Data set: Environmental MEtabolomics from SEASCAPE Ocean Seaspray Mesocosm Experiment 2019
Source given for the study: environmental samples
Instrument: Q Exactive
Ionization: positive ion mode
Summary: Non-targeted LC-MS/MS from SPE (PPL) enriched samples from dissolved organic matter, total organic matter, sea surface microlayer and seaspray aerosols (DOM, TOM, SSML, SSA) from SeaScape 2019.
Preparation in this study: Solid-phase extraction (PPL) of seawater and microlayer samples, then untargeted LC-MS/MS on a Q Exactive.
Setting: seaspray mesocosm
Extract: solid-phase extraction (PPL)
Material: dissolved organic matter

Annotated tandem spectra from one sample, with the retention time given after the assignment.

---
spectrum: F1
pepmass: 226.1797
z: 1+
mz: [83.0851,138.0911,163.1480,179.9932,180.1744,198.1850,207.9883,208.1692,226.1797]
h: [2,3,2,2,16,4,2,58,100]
The ion is C13H24NO2+. It comes off at 11.7 min.
Assigned peaks: 138.0911 = C8H12NO+ (loss of C5H12O) | 180.1744 = C12H22N+ (loss of CH2O2) | 198.1850 = C12H24NO+ (loss of CO) | 208.1692 = C13H22NO+ (loss of H2O) | 226.1797 = C13H24NO2+ (precursor)

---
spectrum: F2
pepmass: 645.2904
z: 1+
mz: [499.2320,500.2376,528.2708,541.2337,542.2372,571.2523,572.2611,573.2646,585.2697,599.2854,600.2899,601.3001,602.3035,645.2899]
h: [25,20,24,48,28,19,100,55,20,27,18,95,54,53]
Ion C35H41N4O8+, likely [M+H]+ of C35H40N4O8; structure open. Class: Tetrapyrroles and derivatives. It comes off at 11.5 min.
Assigned peaks: 500.2376 = C26H34N3O7+ (loss of C9H7NO) | 541.2337 = C32H33N2O6+ (loss of C3H8N2O2) | 542.2372 = C27H34N4O8+• | 571.2523 = C32H35N4O6+ (loss of C3H6O2) | 585.2697 = C33H37N4O6+ (loss of C2H4O2) | 599.2854 = C34H39N4O6+ (loss of CH2O2) | 601.3001 = C34H41N4O6+ (loss of CO2) | 645.2899 = C35H41N4O8+ (precursor)

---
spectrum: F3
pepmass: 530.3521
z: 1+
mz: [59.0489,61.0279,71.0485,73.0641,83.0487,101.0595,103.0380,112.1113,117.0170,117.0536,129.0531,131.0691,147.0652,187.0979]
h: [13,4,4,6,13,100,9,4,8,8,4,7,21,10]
Ion C24H52NO11+, likely [M+NH4]+ of C24H48O11; structure open. It comes off at 11.2 min.
Assigned peaks: 59.0489 = C3H7O+ | 61.0279 = C2H5O2+ | 71.0485 = C4H7O+ | 73.0641 = C4H9O+ | 83.0487 = C5H7O+ | 101.0595 = C5H9O2+ | 103.0380 = C4H7O3+ | 117.0536 = C5H9O3+ | 131.0691 = C6H11O3+ | 147.0652 = C6H11O4+

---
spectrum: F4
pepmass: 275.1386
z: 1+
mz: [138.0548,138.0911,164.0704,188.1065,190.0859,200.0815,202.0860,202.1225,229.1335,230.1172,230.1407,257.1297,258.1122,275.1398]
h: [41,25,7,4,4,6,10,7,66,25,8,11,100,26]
The ion is C15H19N2O3+. It comes off at 11.3 min.
Assigned peaks: 138.0548 = C7H8NO2+ (loss of C8H11NO) | 138.0911 = C8H12NO+ (loss of C7H7NO2) | 164.0704 = C9H10NO2+ (loss of C6H9NO) | 188.1065 = C12H14NO+ (loss of C3H5NO2) | 202.0860 = C12H12NO2+ (loss of C3H7NO) | 202.1225 = C13H16NO+ (loss of C2H3NO2) | 229.1335 = C14H17N2O+ (loss of CH2O2) | 230.1172 = C14H16NO2+ (loss of CH3NO) | 258.1122 = C15H16NO3+ (loss of NH3) | 275.1398 = C15H19N2O3+ (precursor)

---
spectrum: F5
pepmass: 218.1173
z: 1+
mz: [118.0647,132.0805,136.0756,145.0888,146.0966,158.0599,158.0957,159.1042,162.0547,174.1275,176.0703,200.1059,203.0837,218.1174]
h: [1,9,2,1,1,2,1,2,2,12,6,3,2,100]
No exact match. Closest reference: 2,3,4,9-tetrahydro-1H-carbazole-6-carboxylic acid, O=C(O)c1ccc2[nH]c3c(c2c1)CCCC3 ([M+H]+ 216.1019), shifted by +2.0157 (+H2). Likely C13H15NO2, observed as [M+H]+. Treat the relationship as a lead only. It comes off at 12.8 min.
Assigned peaks: 118.0647 = C8H8N+ (loss of C5H8O2) | 132.0805 = C9H10N+ (loss of C4H6O2) | 145.0888 = C10H11N+• | 146.0966 = C10H12N+ (loss of C3H4O2) | 158.0957 = C11H12N+ (loss of C2H4O2) | 159.1042 = C11H13N+• | 174.1275 = C12H16N+ (loss of CO2) | 176.0703 = C10H10NO2+ (loss of C3H6) | 200.1059 = C13H14NO+ (loss of H2O) | 218.1174 = C13H16NO2+ (precursor)

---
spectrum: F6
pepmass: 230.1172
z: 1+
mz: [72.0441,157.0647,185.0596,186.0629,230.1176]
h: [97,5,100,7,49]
Ion C14H16NO2+, likely [M+H]+ of C14H15NO2; structure open. It comes off at 13.5 min.
Ranked candidates for C14H15NO2 [M+H]+: Cc1oc(-c2ccccc2)cc1C(=O)N(C)C (in silico) (0.15) | not listed (0.85)
Assigned peaks: 72.0441 = C3H6NO+ (loss of C11H10O) | 157.0647 = C11H9O+ (loss of C3H7NO) | 185.0596 = C12H9O2+ (loss of C2H7N) | 230.1176 = C14H16NO2+ (precursor)

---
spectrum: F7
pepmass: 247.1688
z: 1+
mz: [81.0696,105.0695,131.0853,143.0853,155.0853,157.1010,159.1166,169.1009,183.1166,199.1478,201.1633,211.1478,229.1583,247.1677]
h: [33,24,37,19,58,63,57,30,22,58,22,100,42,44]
The ion is C16H23O2+. It comes off at 13.6 min.
Assigned peaks: 81.0696 = C6H9+ (loss of C10H14O2) | 105.0695 = C8H9+ (loss of C8H14O2) | 131.0853 = C10H11+ (loss of C6H12O2) | 143.0853 = C11H11+ (loss of C5H12O2) | 157.1010 = C12H13+ (loss of C4H10O2) | 159.1166 = C12H15+ (loss of C4H8O2) | 169.1009 = C13H13+ (loss of C3H10O2) | 183.1166 = C14H15+ (loss of C2H8O2) | 199.1478 = C15H19+ (loss of CH4O2) | 201.1633 = C15H21+ (loss of CH2O2) | 211.1478 = C16H19+ (loss of 2 H2O) | 229.1583 = C16H21O+ (loss of H2O) | 247.1677 = C16H23O2+ (precursor)

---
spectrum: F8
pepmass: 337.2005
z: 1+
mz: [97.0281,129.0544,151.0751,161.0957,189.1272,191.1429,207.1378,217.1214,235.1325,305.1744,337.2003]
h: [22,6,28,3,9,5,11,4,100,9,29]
The ion is C19H29O5+. It comes off at 11.4 min.
Assigned peaks: 97.0281 = C5H5O2+ | 129.0544 = C6H9O3+ | 151.0751 = C9H11O2+ (loss of C10H18O3) | 189.1272 = C13H17O+ (loss of C6H12O4) | 191.1429 = C13H19O+ (loss of C6H10O4) | 207.1378 = C13H19O2+ (loss of C6H10O3) | 235.1325 = C14H19O3+ (loss of C5H10O2) | 305.1744 = C18H25O4+ (loss of CH4O) | 337.2003 = C19H29O5+ (precursor)

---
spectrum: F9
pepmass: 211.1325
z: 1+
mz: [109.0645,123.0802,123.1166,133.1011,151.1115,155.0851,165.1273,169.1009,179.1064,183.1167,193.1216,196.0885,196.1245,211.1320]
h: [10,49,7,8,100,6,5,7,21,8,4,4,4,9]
The ion is C12H19O3+. It comes off at 13.7 min.
Assigned peaks: 109.0645 = C7H9O+ (loss of C5H10O2) | 123.0802 = C8H11O+ (loss of C4H8O2) | 123.1166 = C9H15+ (loss of C3H4O3) | 133.1011 = C10H13+ (loss of C2H6O3) | 151.1115 = C10H15O+ (loss of C2H4O2) | 165.1273 = C11H17O+ (loss of CH2O2) | 179.1064 = C11H15O2+ (loss of CH4O) | 211.1320 = C12H19O3+ (precursor)

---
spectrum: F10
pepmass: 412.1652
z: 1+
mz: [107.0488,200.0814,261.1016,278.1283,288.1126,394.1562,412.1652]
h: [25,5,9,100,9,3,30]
Coelenteramide, C25H21N3O3, [M+H]+, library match (level 2). SMILES OC(Cc1ccc(O)cc1)=Nc1ncc(-c2ccc(O)cc2)nc1Cc1ccccc1 Isomers are not excluded. It comes off at 12.8 min.
Assigned peaks: 107.0488 = C7H7O+ hydroxybenzyl | 200.0814 = C11H10N3O+ | 261.1016 = C17H13N2O+ (loss of C8H9NO2) | 278.1283 = C17H16N3O+ (loss of C8H6O2) | 288.1126 = C18H14N3O+ (loss of C7H8O2) | 412.1652 = C25H22N3O3+ (precursor)

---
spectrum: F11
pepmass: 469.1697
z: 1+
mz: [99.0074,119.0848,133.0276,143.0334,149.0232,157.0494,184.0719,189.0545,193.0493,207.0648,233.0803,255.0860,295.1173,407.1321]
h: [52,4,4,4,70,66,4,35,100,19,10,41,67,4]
The ion is C22H29O11+. It comes off at 12.2 min.
Assigned peaks: 99.0074 = C4H3O3+ | 119.0848 = C9H11+ | 133.0276 = C8H5O2+ | 149.0232 = C8H5O3+ | 157.0494 = C7H9O4+ | 189.0545 = C11H9O3+ | 193.0493 = C10H9O4+ | 207.0648 = C11H11O4+ | 233.0803 = C13H13O4+ | 255.0860 = C12H15O6+ | 295.1173 = C15H19O6+ (loss of C7H10O5) | 407.1321 = C20H23O9+ (loss of C2H6O2)

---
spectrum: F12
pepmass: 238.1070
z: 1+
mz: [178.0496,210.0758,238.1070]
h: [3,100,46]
The ion is C12H16NO4+. It comes off at 12.0 min.
Ranked candidates for C12H15NO4 [M+H]+: 5-O-ethyl 3-O-methyl 2,6-dimethylpyridine-3,5-dicarboxylate, CCOC(=O)c1cc(C(=O)OC)c(C)nc1C (0.21) | not listed (0.79)
Assigned peaks: 210.0758 = C10H12NO4+ (loss of C2H4) | 238.1070 = C12H16NO4+ (precursor)

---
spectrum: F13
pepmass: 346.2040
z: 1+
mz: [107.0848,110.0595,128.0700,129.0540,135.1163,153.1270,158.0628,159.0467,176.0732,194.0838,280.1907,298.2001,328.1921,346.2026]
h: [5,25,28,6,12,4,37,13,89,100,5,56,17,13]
Best ion formula, uncertain: C17H32NO4S+. It comes off at 13.1 min.
Assigned peaks: 107.0848 = C8H11+ | 110.0595 = C6H8NO+ | 128.0700 = C6H10NO2+ | 129.0540 = C6H9O3+ | 135.1163 = C10H15+ | 158.0628 = C7H12NOS+ (loss of C10H20O3) | 159.0467 = C7H11O2S+ (loss of C10H21NO2) | 176.0732 = C7H14NO2S+ (loss of C10H18O2) | 194.0838 = C7H16NO3S+ (loss of C10H16O) | 280.1907 = C16H26NO3+ (loss of CH6OS) | 298.2001 = C16H28NO4+ (loss of CH4S) | 346.2026 = C17H32NO4S+ (precursor)

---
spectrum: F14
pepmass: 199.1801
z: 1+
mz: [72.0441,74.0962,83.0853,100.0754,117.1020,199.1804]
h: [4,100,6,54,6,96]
Ion C11H23N2O+, likely [M+H]+ of C11H22N2O; structure open. It comes off at 11.6 min.
Ranked candidates for C11H22N2O [M+H]+: 3-cyclohexyl-1,1-diethylurea, CCN(CC)C(=O)NC1CCCCC1 (0.20) | not listed (0.80)
Assigned peaks: 74.0962 = C4H12N+ (loss of C7H11NO) | 83.0853 = C6H11+ (loss of C5H12N2O) | 100.0754 = C5H10NO+ (loss of C6H13N) | 117.1020 = C5H13N2O+ (loss of C6H10) | 199.1804 = C11H23N2O+ (precursor)

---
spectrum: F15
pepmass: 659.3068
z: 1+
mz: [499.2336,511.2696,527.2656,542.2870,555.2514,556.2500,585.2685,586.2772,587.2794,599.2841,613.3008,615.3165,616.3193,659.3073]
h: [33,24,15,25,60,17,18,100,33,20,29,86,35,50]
Ion C36H43N4O8+, likely [M+H]+ of C36H42N4O8; structure open. It comes off at 13.3 min.
Assigned peaks: 499.2336 = C29H31N4O4+ (loss of C7H12O4) | 556.2500 = C28H36N4O8+• | 585.2685 = C33H37N4O6+ (loss of C3H6O2) | 599.2841 = C34H39N4O6+ (loss of C2H4O2) | 613.3008 = C35H41N4O6+ (loss of CH2O2) | 615.3165 = C35H43N4O6+ (loss of CO2) | 659.3073 = C36H43N4O8+ (precursor)

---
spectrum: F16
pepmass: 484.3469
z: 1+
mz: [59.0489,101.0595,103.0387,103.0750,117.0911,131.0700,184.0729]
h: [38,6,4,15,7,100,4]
Ion C23H50NO9+, likely [M+NH4]+ of C23H46O9; structure open. It comes off at 11.7 min.
Assigned peaks: 59.0489 = C3H7O+ | 101.0595 = C5H9O2+ | 103.0750 = C5H11O2+ | 117.0911 = C6H13O2+ | 131.0700 = C6H11O3+

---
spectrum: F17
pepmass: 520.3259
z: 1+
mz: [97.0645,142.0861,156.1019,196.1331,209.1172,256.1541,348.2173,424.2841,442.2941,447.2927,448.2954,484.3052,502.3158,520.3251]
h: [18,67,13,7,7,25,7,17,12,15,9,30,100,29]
The ion is C29H46NO7+. It comes off at 13.7 min.
Assigned peaks: 97.0645 = C6H9O+ | 142.0861 = C7H12NO2+ | 156.1019 = C8H14NO2+ | 196.1331 = C11H18NO2+ | 209.1172 = C12H17O3+ | 256.1541 = C13H22NO4+ | 348.2173 = C20H30NO4+ (loss of C9H16O3) | 424.2841 = C27H38NO3+ (loss of C2H8O4) | 442.2941 = C27H40NO4+ (loss of C2H6O3) | 484.3052 = C29H42NO5+ (loss of 2 H2O) | 502.3158 = C29H44NO6+ (loss of H2O) | 520.3251 = C29H46NO7+ (precursor)

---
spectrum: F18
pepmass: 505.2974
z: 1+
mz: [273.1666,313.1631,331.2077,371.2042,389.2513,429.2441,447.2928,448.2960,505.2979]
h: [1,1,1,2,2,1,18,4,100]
Ion C23H46NaO10+, likely [M+Na]+ of C23H46O10; structure open. It comes off at 12.1 min.
Ranked candidates for C23H46O10 [M+Na]+: CC(O)COC(C)COC(C)COC(C)COC(C)COC(C)COC(C)COCC(=O)O (in silico) (0.12) | CC(CO)OCC(C)OCC(C)OCC(C)OCC(C)OCC(C)OCC(C)OCC(=O)O (in silico) (0.07) | not listed (0.81)
Assigned peaks: 273.1666 = C12H26NaO5+ | 331.2077 = C15H32NaO6+ (loss of C8H14O4) | 371.2042 = C17H32NaO7+ (loss of C6H14O3) | 429.2441 = C20H38NaO8+ (loss of C3H8O2) | 447.2928 = C21H44NaO8+ (loss of C2H2O2) | 505.2979 = C23H46NaO10+ (precursor)

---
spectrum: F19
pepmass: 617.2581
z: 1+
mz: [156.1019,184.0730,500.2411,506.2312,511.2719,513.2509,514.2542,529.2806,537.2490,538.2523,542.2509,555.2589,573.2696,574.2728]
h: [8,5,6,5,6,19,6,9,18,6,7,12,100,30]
Ion C33H37N4O8+, likely [M+H]+ of C33H36N4O8; structure open. Class: Tetrapyrroles and derivatives. It comes off at 11.8 min.
Assigned peaks: 156.1019 = C8H14NO2+ | 500.2411 = C31H34NO5+ (loss of C2H3N3O3) | 513.2509 = C32H35NO5+• | 529.2806 = C31H37N4O4+ (loss of C2O4) | 537.2490 = C32H33N4O4+ (loss of CH4O4) | 555.2589 = C32H35N4O5+ (loss of CH2O3) | 573.2696 = C32H37N4O6+ (loss of CO2)

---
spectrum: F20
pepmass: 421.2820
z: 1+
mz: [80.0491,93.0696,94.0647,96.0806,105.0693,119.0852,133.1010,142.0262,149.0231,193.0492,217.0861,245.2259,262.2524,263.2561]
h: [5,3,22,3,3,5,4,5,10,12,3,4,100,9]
Ion C20H42N2O5P+, likely [M+H]+ of C20H41N2O5P; structure open. It comes off at 12.9 min.
Ranked candidates for C20H41N2O5P [M+H]+: CCCCCCCCCC=CCCC=CC(O)C(N)COP(=O)(O)OCCN (in silico) (0.16) | not listed (0.84)
Assigned peaks: 80.0491 = C5H6N+ | 94.0647 = C6H8N+ | 119.0852 = C9H11+ | 133.1010 = C10H13+ | 142.0262 = C2H9NO4P+ | 262.2524 = C18H32N+ (loss of C2H10NO5P)

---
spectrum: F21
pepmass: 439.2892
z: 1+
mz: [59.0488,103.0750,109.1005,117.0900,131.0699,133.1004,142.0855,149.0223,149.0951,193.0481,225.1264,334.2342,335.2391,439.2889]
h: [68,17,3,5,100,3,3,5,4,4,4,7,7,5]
Ion C21H43O9+, likely [M+H]+ of C21H42O9; structure open. It comes off at 11.6 min.
Ranked candidates for C21H42O9 [M+H]+: CC(O)COC(C)COC(C)COC(C)COC(C)COC(C)COC(C)C(=O)O (in silico) (0.17) | CC(O)COC(C)COC(C)COC(C)COC(C)COC(C)COCCC(=O)O (0.08) | not listed (0.75)
Assigned peaks: 59.0488 = C3H7O+ | 103.0750 = C5H11O2+ | 117.0900 = C6H13O2+ | 131.0699 = C6H11O3+ | 149.0223 = C8H5O3+ | 439.2889 = C21H43O9+ (precursor)

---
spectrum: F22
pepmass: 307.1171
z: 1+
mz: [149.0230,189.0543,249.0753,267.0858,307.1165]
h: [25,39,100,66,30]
Best ion formula, uncertain: C16H19O6+. It comes off at 12.9 min.
Assigned peaks: 149.0230 = C8H5O3+ (loss of C8H14O3) | 189.0543 = C11H9O3+ (loss of C5H10O3) | 249.0753 = C13H13O5+ (loss of C3H6O) | 267.0858 = C13H15O6+ (loss of C3H4) | 307.1165 = C16H19O6+ (precursor)

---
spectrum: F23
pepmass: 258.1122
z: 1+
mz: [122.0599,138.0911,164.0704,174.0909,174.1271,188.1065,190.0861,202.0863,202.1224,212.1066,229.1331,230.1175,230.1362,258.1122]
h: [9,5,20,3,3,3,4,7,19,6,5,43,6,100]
The ion is C15H16NO3+. It comes off at 11.3 min.
Assigned peaks: 122.0599 = C7H8NO+ (loss of C8H8O2) | 138.0911 = C8H12NO+ (loss of C7H4O2) | 164.0704 = C9H10NO2+ (loss of C6H6O) | 174.0909 = C11H12NO+ (loss of C4H4O2) | 174.1271 = C12H16N+ (loss of C3O3) | 188.1065 = C12H14NO+ (loss of C3H2O2) | 190.0861 = C11H12NO2+ (loss of C4H4O) | 202.0863 = C12H12NO2+ (loss of C3H4O) | 202.1224 = C13H16NO+ (loss of C2O2) | 212.1066 = C14H14NO+ (loss of CH2O2) | 230.1175 = C14H16NO2+ (loss of CO) | 258.1122 = C15H16NO3+ (precursor)

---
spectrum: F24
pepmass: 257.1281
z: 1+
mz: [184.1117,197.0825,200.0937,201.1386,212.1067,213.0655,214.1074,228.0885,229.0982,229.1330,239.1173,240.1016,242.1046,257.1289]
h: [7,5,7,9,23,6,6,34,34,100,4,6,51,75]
The ion is C15H17N2O2+. It comes off at 11.5 min.
Assigned peaks: 184.1117 = C13H14N+ (loss of C2H3NO2) | 201.1386 = C13H17N2+ (loss of C2O2) | 212.1067 = C14H14NO+ (loss of CH3NO) | 213.0655 = C12H9N2O2+ (loss of C3H8) | 228.0885 = C13H12N2O2+• | 229.1330 = C14H17N2O+ (loss of CO) | 239.1173 = C15H15N2O+ (loss of H2O) | 240.1016 = C15H14NO2+ (loss of NH3) | 242.1046 = C14H14N2O2+• | 257.1289 = C15H17N2O2+ (precursor)

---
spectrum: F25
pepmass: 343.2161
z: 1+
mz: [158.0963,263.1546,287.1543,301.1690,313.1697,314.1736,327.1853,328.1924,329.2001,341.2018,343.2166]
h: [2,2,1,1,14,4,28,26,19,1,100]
The ion is C24H27N2+. It comes off at 14.2 min.
Assigned peaks: 158.0963 = C11H12N+ (loss of C13H15N) | 263.1546 = C18H19N2+ (loss of C6H8) | 287.1543 = C20H19N2+ (loss of C4H8) | 313.1697 = C22H21N2+ (loss of C2H6) | 327.1853 = C23H23N2+ (loss of CH4) | 328.1924 = C23H24N2+• | 329.2001 = C23H25N2+ (loss of CH2) | 343.2166 = C24H27N2+ (precursor)

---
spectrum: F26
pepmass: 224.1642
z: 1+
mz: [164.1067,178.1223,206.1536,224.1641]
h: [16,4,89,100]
Ion C13H22NO2+, likely [M+H]+ of C13H21NO2; structure open. It comes off at 12.6 min.
Assigned peaks: 164.1067 = C10H14NO+ (loss of C3H8O) | 178.1223 = C11H16NO+ (loss of C2H6O) | 206.1536 = C13H20NO+ (loss of H2O) | 224.1641 = C13H22NO2+ (precursor)

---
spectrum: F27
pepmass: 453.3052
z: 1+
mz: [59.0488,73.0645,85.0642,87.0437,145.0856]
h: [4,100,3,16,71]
Best ion formula, uncertain: C22H45O9+. This ion alone may not settle the call. It comes off at 14.1 min.
Assigned peaks: 73.0645 = C4H9O+ | 87.0437 = C4H7O2+ | 145.0856 = C7H13O3+

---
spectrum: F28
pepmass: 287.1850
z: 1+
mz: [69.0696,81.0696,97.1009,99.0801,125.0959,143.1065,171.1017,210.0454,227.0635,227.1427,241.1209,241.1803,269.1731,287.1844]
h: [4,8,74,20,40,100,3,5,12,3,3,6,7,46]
The ion is C15H27O5+. It comes off at 13.9 min.
Assigned peaks: 69.0696 = C5H9+ | 81.0696 = C6H9+ | 97.1009 = C7H13+ (loss of C8H14O5) | 99.0801 = C6H11O+ (loss of C9H16O4) | 125.0959 = C8H13O+ (loss of C7H14O4) | 143.1065 = C8H15O2+ (loss of C7H12O3) | 241.1803 = C14H25O3+ (loss of CH2O2) | 287.1844 = C15H27O5+ (precursor)

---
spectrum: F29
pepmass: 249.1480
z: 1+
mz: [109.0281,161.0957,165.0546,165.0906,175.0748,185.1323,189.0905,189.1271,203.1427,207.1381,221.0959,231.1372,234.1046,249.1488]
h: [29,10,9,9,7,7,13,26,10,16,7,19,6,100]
The ion is C15H21O3+. It comes off at 11.4 min.
Assigned peaks: 109.0281 = C6H5O2+ (loss of C9H16O) | 161.0957 = C11H13O+ (loss of C4H8O2) | 165.0546 = C9H9O3+ (loss of C6H12) | 165.0906 = C10H13O2+ (loss of C5H8O) | 175.0748 = C11H11O2+ (loss of C4H10O) | 185.1323 = C14H17+ (loss of CH2O2 + H2O) | 189.0905 = C12H13O2+ (loss of C3H8O) | 189.1271 = C13H17O+ (loss of C2H4O2) | 203.1427 = C14H19O+ (loss of CH2O2) | 207.1381 = C13H19O2+ (loss of C2H2O) | 231.1372 = C15H19O2+ (loss of H2O) | 249.1488 = C15H21O3+ (precursor)

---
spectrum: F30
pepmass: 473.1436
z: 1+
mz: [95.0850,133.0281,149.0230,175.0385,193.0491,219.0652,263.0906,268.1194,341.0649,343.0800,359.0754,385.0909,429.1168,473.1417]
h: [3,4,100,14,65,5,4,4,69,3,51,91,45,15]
The ion is C24H25O10+. It comes off at 11.9 min.
Assigned peaks: 149.0230 = C8H5O3+ | 175.0385 = C10H7O3+ | 193.0491 = C10H9O4+ | 219.0652 = C12H11O4+ | 263.0906 = C14H15O5+ | 341.0649 = C18H13O7+ (loss of C6H12O3) | 359.0754 = C18H15O8+ (loss of C6H10O2) | 385.0909 = C20H17O8+ (loss of C4H8O2) | 429.1168 = C22H21O9+ (loss of C2H4O) | 473.1417 = C24H25O10+ (precursor)
